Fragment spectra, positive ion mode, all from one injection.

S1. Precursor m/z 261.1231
86.0608(83)
114.0548(8) (C5H8NO2+ (C9H9NO lost))
120.0804(215) (C8H10N+ (C6H7NO3 lost))
131.0487(17) (C9H7O+ (C5H10N2O2 lost))
169.0598(9)
170.0702(66)
187.1235(9) (C12H15N2+ (C2H2O3 lost))
215.1181(11) (C13H15N2O+ (CH2O2 lost))
216.1017(16)
233.1284(202) (C13H17N2O2+ (CO lost))
243.1144(5)
244.0961(7)
261.1223(999) (precursor)
-> C14H16N2O3, [M+H]+: cyclo(Phe-4-Hyp) or an isomer (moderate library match). c1ccccc1CC1NC(=O)C2CC(O)CN2C1=O. Belongs to Organic acids and derivatives / Carboxylic acids and derivatives. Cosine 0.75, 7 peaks. Elutes at 12.1 min.

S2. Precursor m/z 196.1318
122.0614(44) (C7H8NO+ (C4H10O lost))
136.0749(49) (C8H10NO+ (C3H8O lost))
154.9702(26)
178.0696(42)
178.0869(26)
178.1223(999) (C11H16NO+ (H2O lost))
196.1329(421) (precursor)
-> The ion is C11H18NO2+. Elutes at 12.3 min.

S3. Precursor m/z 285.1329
61.0304(33)
69.0343(407) (C4H5O+)
83.0487(111) (C5H7O+)
85.0292(101) (C4H5O2+)
93.0726(71)
99.0429(61) (C5H7O2+ (C9H14O4 lost))
103.0427(43)
111.0443(253) (C6H7O2+ (C8H14O4 lost))
121.0642(541) (C8H9O+ (C6H12O5 lost))
123.1180(64) (C9H15+ (C5H6O6 lost))
126.1241(52)
129.0544(999) (C6H9O3+ (C8H12O3 lost))
143.0918(95)
145.0502(107) (C6H9O4+ (C8H12O2 lost))
147.0639(684) (C6H11O4+ (C8H10O2 lost))
165.0735(818)
169.0972(48)
184.1307(50)
202.1062(186)
245.1522(38)
267.1129(357)
285.1307(139) (precursor)
-> C14H21O6+; most likely C14H20O6 as [M+H]+. No structure assigned. Elutes at 12.6 min.

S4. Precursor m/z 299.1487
69.0359(172)
83.0510(55)
85.0303(35)
87.0455(25)
103.0400(30)
107.0871(90) (C8H11+ (C7H12O6 lost))
111.0450(96) (C6H7O2+ (C9H16O4 lost))
119.0857(37)
123.1169(35)
129.0552(430) (C6H9O3+ (C9H14O3 lost))
135.0809(999) (C9H11O+ (C6H12O5 lost))
147.0658(329) (C6H11O4+ (C9H12O2 lost))
165.0771(373) (C6H13O5+ (C9H10O lost))
202.1095(62)
225.0914(21)
283.0526(135)
-> C15H23O6+; most likely C15H22O6 as [M+H]+. No structure assigned. Elutes at 13.6 min.
Ranked candidates for C15H22O6 [M+H]+: 0.07 Cc1ccc(C2OC(CO)C(O)C(C(O)CO)O2)cc1C; 0.03 CCC1(c2ccccc2)OC(C(O)CO)C(C(O)CO)O1; 0.90 none of these

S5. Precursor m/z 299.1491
69.0357(174)
83.0503(59) (C5H7O+)
85.0283(48) (C4H5O2+)
103.0392(29)
107.0876(98)
111.0432(120) (C6H7O2+ (C9H16O4 lost))
119.0852(40) (C9H11+ (C6H12O6 lost))
123.1154(35)
129.0550(476) (C6H9O3+ (C9H14O3 lost))
135.0807(999) (C9H11O+ (C6H12O5 lost))
140.1417(45)
143.0950(38)
147.0649(457) (C6H11O4+ (C9H12O2 lost))
165.0758(381) (C6H13O5+ (C9H10O lost))
202.1123(44)
211.0889(84)
225.0891(47)
245.1485(37)
281.0688(23)
283.0460(159)
299.1476(77) (precursor)
-> C15H23O6+; most likely C15H22O6 as [M+H]+. No structure assigned. Elutes at 13.6 min.
Ranked candidates for C15H22O6 [M+H]+: 0.07 Cc1ccc(C2OC(CO)C(O)C(C(O)CO)O2)cc1C; 0.03 CCC1(c2ccccc2)OC(C(O)CO)C(C(O)CO)O1; 0.90 none of these

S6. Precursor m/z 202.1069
86.0975(129) (C5H12N+ (C4H4O4 lost))
88.0407(33)
100.0435(22)
128.1077(22)
156.1024(999) (C8H14NO2+ (CH2O2 lost))
184.0990(101)
202.1069(130) (precursor)
-> The ion is C9H16NO4+. Likely class: Carboxylic acids and derivatives. Elutes at 13.7 min.

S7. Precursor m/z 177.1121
61.0310(265)
89.0610(999) (C4H9O2+ (C4H8O2 lost))
159.1189(20)
-> The ion is C8H17O4+. Elutes at 13.8 min.

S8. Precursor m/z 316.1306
70.0662(29) (C4H8N+)
123.1120(24)
125.0712(34) (C6H9N2O+ (C10H9NO3 lost))
132.0455(36) (C8H6NO+ (C8H12N2O3 lost))
146.0612(49) (C9H8NO+ (C7H10N2O3 lost))
153.0710(38) (C12H9+ (C4H9N3O4 lost))
154.0730(608)
165.0781(23)
179.0809(74) (C9H11N2O2+ (C7H7NO2 lost))
184.0437(27)
185.0712(50) (C11H9N2O+ (C5H9NO3 lost))
195.0759(112) (C9H11N2O3+ (C7H7NO lost))
202.1067(65)
253.1003(66)
270.1260(66) (C15H16N3O2+ (CH2O2 lost))
272.1379(44) (C15H18N3O2+ (CO2 lost))
280.1049(26)
282.1269(45)
288.1388(40)
298.1163(258) (C16H16N3O3+ (H2O lost))
299.1191(44)
316.1310(999) (precursor)
-> C16H18N3O4+; most likely C16H17N3O4 as [M+H]+. No structure assigned. Elutes at 13.9 min.
Ranked candidates for C16H17N3O4 [M+H]+: 0.11 Asperochramide D, O=C1NC(CC2(O)C(=O)Nc3ccccc32)C(=O)N2CCCC12; 0.89 none of these

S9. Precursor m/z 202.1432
71.0504(72) (C4H7O+ (C6H13NO2 lost))
86.0976(467) (C5H12N+ (C5H8O3 lost))
132.1035(932) (C6H14NO2+ (C4H6O lost))
156.1393(999) (C9H18NO+ (CH2O2 lost))
184.1343(285) (C10H18NO2+ (H2O lost))
202.1457(592) (precursor)
-> The ion is C10H20NO3+. Likely class: Carboxylic acids and derivatives. Elutes at 14.0 min.

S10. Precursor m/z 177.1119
61.0312(235)
89.0608(999) (C4H9O2+ (C4H8O2 lost))
131.0680(52)
-> The ion is C8H17O4+. Elutes at 14.1 min.

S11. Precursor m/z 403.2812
86.0976(164) (C5H12N+)
132.1017(767) (C6H14NO2+)
156.1372(346) (C9H18NO+)
184.1316(220) (C10H18NO2+)
202.1008(25)
202.1444(999) (C10H20NO3+)
-> The ion is C20H39N2O6+. Likely class: Carboxylic acids and derivatives. Elutes at 14.2 min.

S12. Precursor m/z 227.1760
86.0974(88) (C5H12N+ (C7H11NO2 lost))
114.0916(10)
154.1588(111) (C10H20N+ (C2H3NO2 lost))
182.1538(185) (C11H20NO+ (CH3NO lost))
199.1804(280) (C11H23N2O+ (CO lost))
227.1745(999) (precursor)
-> C12H23N2O2+; most likely C12H22N2O2 as [M+H]+. No structure assigned. Likely class: Carboxylic acids and derivatives. Elutes at 14.3 min.
Ranked candidates for C12H22N2O2 [M+H]+: 0.28 Cyclo(L-leucyl-leucyl), CC(C)CC1NC(=O)C(CC(C)C)NC1=O; 0.14 Cyclo-(Leu-Ile), CCC(C)C1N=C(O)C(CC(C)C)N=C1O; 0.07 cyclo(L-isoleucyl-isoleucyl), CCC(C)C1NC(=O)C(C(C)CC)NC1=O; 0.51 none of these

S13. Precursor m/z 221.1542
57.0717(67)
111.0790(58) (C7H11O+ (C7H10O lost))
121.0646(40) (C8H9O+ (C6H12O lost))
133.1020(70) (C10H13+ (C4H8O2 lost))
137.0948(94) (C9H13O+ (C5H8O lost))
147.1145(45)
151.0770(37) (C9H11O2+ (C5H10 lost))
153.0912(87) (C9H13O2+ (C5H8 lost))
161.0933(113)
161.1261(47)
165.0915(225) (C10H13O2+ (C4H8 lost))
175.1111(75) (C12H15O+ (C2H6O lost))
175.1468(114) (C13H19+ (CH2O2 lost))
185.1302(82)
193.1577(395) (C13H21O+ (CO lost))
203.0638(46)
203.1414(124) (C14H19O+ (H2O lost))
203.1797(48)
203.1865(34)
206.1564(34)
206.1690(52)
221.1536(999) (precursor)
-> The ion is C14H21O2+. Elutes at 14.5 min.

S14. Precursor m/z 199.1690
55.0584(37)
69.0700(191) (C5H9+ (C7H14O2 lost))
71.0525(25)
111.0365(85)
111.1177(999) (C8H15+ (C4H8O2 lost))
123.0001(22)
139.9365(24)
143.0816(24)
157.0716(101)
163.1437(26)
199.1713(636) (precursor)
-> The ion is C12H23O2+. Elutes at 14.7 min.

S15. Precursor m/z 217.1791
55.0558(39)
69.0701(80) (C5H9+ (C7H16O3 lost))
69.0795(27)
89.0614(111)
91.0537(20)
111.0417(46)
111.1159(999) (C8H15+ (C4H10O3 lost))
113.0953(23)
129.0702(351)
129.1263(470) (C8H17O+ (C4H8O2 lost))
139.1087(100)
147.0765(136)
155.0660(205)
158.0058(40)
171.1174(70)
173.0768(70)
173.0843(349)
199.0955(150)
199.1453(60)
199.1704(285) (C12H23O2+ (H2O lost))
217.1826(63) (precursor)
-> C12H25O3+; most likely C12H24O3 as [M+H]+. No structure assigned. Elutes at 14.7 min.
Ranked candidates for C12H24O3 [M+H]+: 0.20 CC(C)C(=O)OCC(C)(C)C(O)C(C)C; 0.03 3-hydroxy-2,4,4-trimethylpentyl 2-methylpropanoate, CC(C)C(=O)OCC(C)C(O)C(C)(C)C; 0.03 Propanoic acid, 2-methyl-, 2-ethyl-3-hydroxyhexyl ester, CCCC(O)C(CC)COC(=O)C(C)C; 0.74 none of these

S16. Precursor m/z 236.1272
120.0805(309) (C8H10N+ (C5H8O3 lost))
166.0861(999) (C9H12NO2+ (C4H6O lost))
190.1222(113) (C12H16NO+ (CH2O2 lost))
218.1154(31)
236.1311(290) (precursor)
-> Tentative composition C13H18NO3+. Likely class: Carboxylic acids and derivatives. Elutes at 15.0 min.
Ranked candidates for C13H17NO3 [M+H]+: 0.29 2-(2-methylpropanoylamino)-3-phenylpropanoic acid, CC(C)C(=O)NC(Cc1ccccc1)C(=O)O; 0.16 Phe-C4:0, CCCC(=O)NC(Cc1ccccc1)C(=O)O; 0.55 none of these

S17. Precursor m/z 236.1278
120.0801(344) (C8H10N+ (C5H8O3 lost))
166.0861(999) (C9H12NO2+ (C4H6O lost))
190.1219(103) (C12H16NO+ (CH2O2 lost))
218.1163(43) (C13H16NO2+ (H2O lost))
-> Tentative composition C13H18NO3+. Likely class: Carboxylic acids and derivatives. Elutes at 15.1 min.
Ranked candidates for C13H17NO3 [M+H]+: 0.29 2-(2-methylpropanoylamino)-3-phenylpropanoic acid, CC(C)C(=O)NC(Cc1ccccc1)C(=O)O; 0.16 Phe-C4:0, CCCC(=O)NC(Cc1ccccc1)C(=O)O; 0.55 none of these

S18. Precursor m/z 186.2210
57.0721(404)
71.0868(485) (C5H11+ (C7H17N lost))
83.0863(55) (C6H11+ (C6H17N lost))
85.1020(688) (C6H13+ (C6H15N lost))
93.0703(101)
98.9774(50)
99.1168(471) (C7H15+ (C5H13N lost))
111.1131(56)
113.1313(272) (C8H17+ (C4H11N lost))
123.1168(43)
127.1483(32) (C9H19+ (C3H9N lost))
133.1045(98)
143.9522(17)
144.9581(17)
150.0979(78)
151.1149(250)
169.1222(174)
169.1937(659) (C12H25+ (NH3 lost))
186.2199(999) (precursor)
-> The ion is C12H28N+. Elutes at 15.1 min.

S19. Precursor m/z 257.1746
137.0996(25)
155.1077(47) (C9H15O2+ (C5H10O2 lost))
161.0978(21)
175.1471(45) (C13H19+ (CH6O4 lost))
185.1296(33)
193.1575(430) (C13H21O+ (CH2O2 + H2O lost))
197.1496(25)
203.1468(28)
221.1518(999) (C14H21O2+ (2 H2O lost))
239.1653(627) (C14H23O3+ (H2O lost))
257.1767(146) (precursor)
-> C14H25O4+; most likely C14H24O4 as [M+H]+. No structure assigned. Elutes at 15.1 min.

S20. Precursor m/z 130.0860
61.0306(327)
89.0607(999) (C4H9O2+ (C2H3N lost))
112.1236(23)
130.0884(24)
-> The ion is C6H12NO2+. Elutes at 15.1 min.

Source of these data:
Species: Aspergillus sydowii
Acquired on: TripleTOF 5600
Sample: material: culture supernatant; method: TripleTOF 5600+ positive, Phenyl-Hexyl nanoLC; strain: EXF-12860; treatment: 1 M NaCl (optimal); time: 4 days
Project: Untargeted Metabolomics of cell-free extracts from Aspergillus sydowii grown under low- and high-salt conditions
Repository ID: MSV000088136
